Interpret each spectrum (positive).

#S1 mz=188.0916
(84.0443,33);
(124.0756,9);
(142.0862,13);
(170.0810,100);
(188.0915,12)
Ion C8H14NO4+, likely [M+H]+ of C8H13NO4; structure open. Likely class: Carboxylic acids and derivatives. Retention 6.4 min.
Peak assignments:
- 188.0915 C8H14NO4+ precursor
- 170.0810 C8H12NO3+ loss of H2O
- 142.0862 C7H12NO2+ loss of CH2O2
- 124.0756 C7H10NO+ loss of CH2O2 + H2O
- 84.0443 C4H6NO+
Ranked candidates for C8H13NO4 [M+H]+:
- 4-amino-5-oxo-5-prop-2-enoxypentanoic acid, C=CCOC(=O)C(N)CCC(=O)O 0.10
- 2-(prop-2-enylamino)pentanedioic acid, C=CCNC(CCC(=O)O)C(=O)O 0.05
- not listed 0.85

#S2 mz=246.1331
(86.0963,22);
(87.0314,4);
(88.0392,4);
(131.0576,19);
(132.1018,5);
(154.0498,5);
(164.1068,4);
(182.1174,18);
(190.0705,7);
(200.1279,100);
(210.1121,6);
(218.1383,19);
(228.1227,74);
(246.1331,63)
The ion is C11H20NO5+. Likely class: Carboxylic acids and derivatives. Retention 6.5 min.
Peak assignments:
- 246.1331 C11H20NO5+ precursor
- 228.1227 C11H18NO4+ loss of H2O
- 218.1383 C10H20NO4+ loss of CO
- 210.1121 C11H16NO3+ loss of 2 H2O
- 200.1279 C10H18NO3+ loss of CH2O2
- 190.0705 C7H12NO5+ loss of C4H8
- 182.1174 C10H16NO2+ loss of CH2O2 + H2O
- 132.1018 C6H14NO2+
- 86.0963 C5H12N+

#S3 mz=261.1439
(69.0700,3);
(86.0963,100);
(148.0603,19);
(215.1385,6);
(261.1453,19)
Level 3: C11H20N2O5 | [M+H]+ | Leu-Glu or isomer | CC(C)CC(N)C(=O)NC(CCC(=O)O)C(=O)O The spectrum does not separate it from Isoleucylglutamate (CCC(C)C(N)C(=O)NC(CCC(=O)O)C(=O)O). Belongs to Organic acids and derivatives > Carboxylic acids and derivatives. Retention 6.5 min.
Peak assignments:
- 261.1453 C11H21N2O5+ precursor
- 215.1385 C10H19N2O3+ loss of CH2O2
- 148.0603 C5H10NO4+
- 86.0963 C5H12N+
- 69.0700 C5H9+

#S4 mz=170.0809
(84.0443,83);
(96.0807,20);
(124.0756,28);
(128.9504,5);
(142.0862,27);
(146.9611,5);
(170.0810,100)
The ion is C8H12NO3+. Retention 6.5 min.
Peak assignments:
- 170.0810 C8H12NO3+ precursor
- 142.0862 C7H12NO2+ loss of CO
- 124.0756 C7H10NO+ loss of CH2O2
- 96.0807 C6H10N+ loss of C2H2O3
- 84.0443 C4H6NO+ loss of C4H6O2

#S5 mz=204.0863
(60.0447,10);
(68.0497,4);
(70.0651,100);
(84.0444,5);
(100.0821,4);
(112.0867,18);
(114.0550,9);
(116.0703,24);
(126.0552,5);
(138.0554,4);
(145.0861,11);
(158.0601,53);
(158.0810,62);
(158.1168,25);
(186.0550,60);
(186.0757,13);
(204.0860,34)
Ion C8H14NO5+, likely [M+H]+ of C8H13NO5; structure open. Likely class: Carboxylic acids and derivatives. Retention 6.4 min.
Peak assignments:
- 204.0860 C8H14NO5+ precursor
- 186.0757 C8H12NO4+ loss of H2O
- 158.0810 C7H12NO3+ loss of CH2O2
- 145.0861 C7H13O3+ loss of CHNO2
- 126.0552 C6H8NO2+ loss of C2H6O3
- 116.0703 C5H10NO2+ loss of C3H4O3
- 114.0550 C5H8NO2+ loss of C3H6O3
- 84.0444 C4H6NO+
- 70.0651 C4H8N+
- 60.0447 C2H6NO+
Ranked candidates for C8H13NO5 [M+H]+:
- 1-(2,3-dihydroxypropanoyl)pyrrolidine-2-carboxylic acid, O=C(O)C1CCCN1C(=O)C(O)CO (in silico) 0.09
- O=C(O)C(CO)N1CCCC1C(=O)O (in silico) 0.03
- not listed 0.88

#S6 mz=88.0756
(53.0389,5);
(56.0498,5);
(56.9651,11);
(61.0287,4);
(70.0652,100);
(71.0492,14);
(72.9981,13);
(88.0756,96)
Ion C4H10NO+, likely [M+H]+ of C4H9NO; structure open. Retention 6.4 min.
Peak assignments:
- 88.0756 C4H10NO+ precursor
- 71.0492 C4H7O+ loss of NH3
- 70.0652 C4H8N+ loss of H2O
- 56.0498 C3H6N+ loss of CH4O
- 53.0389 C4H5+ loss of H2O + NH3
Ranked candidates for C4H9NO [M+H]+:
- 3-iminobutan-2-ol, CC(=N)C(C)O 0.10
- 4-iminobutan-2-ol, CC(O)CC=N 0.08
- 4-iminobutan-1-ol, N=CCCCO 0.05
- not listed 0.77

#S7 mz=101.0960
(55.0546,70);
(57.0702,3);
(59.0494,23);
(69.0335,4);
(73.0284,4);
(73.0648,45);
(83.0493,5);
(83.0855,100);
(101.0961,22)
Ion C6H13O+, likely [M+H]+ of C6H12O; structure open. Retention 6.4 min.
Peak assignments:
- 101.0961 C6H13O+ precursor
- 83.0855 C6H11+ loss of H2O
- 73.0648 C4H9O+ loss of C2H4
- 59.0494 C3H7O+ loss of C3H6
- 55.0546 C4H7+ loss of C2H6O

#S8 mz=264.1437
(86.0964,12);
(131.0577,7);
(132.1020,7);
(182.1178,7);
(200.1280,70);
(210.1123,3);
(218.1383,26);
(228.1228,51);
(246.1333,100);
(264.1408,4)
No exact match. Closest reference: a known compound, CC(C)CC(NC(C=O)C(O)C(O)C(O)CO)C(=O)O ([M+H]+ 294.1547), shifted by -30.0106 (-CH2O). So [M+H]+ of C11H21NO6. The scaffold is a hypothesis. Retention 6.4 min.
Peak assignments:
- 264.1408 C11H22NO6+ precursor
- 246.1333 C11H20NO5+ loss of H2O
- 228.1228 C11H18NO4+ loss of 2 H2O
- 218.1383 C10H20NO4+ loss of CH2O2
- 210.1123 C11H16NO3+ loss of 3 H2O
- 200.1280 C10H18NO3+ loss of CH2O2 + H2O
- 182.1178 C10H16NO2+ loss of CH6O4
- 132.1020 C6H14NO2+
- 86.0964 C5H12N+

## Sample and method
Sample origin: Homo sapiens
This injection: treatment: omnivore diet; material: stool; method: LC-MS/MS positive, data-dependent MS2 setting IE0; extract: lyophilized
Study: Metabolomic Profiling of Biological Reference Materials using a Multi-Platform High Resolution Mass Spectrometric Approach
Keywords: Metabolomics, Biofluid
Repository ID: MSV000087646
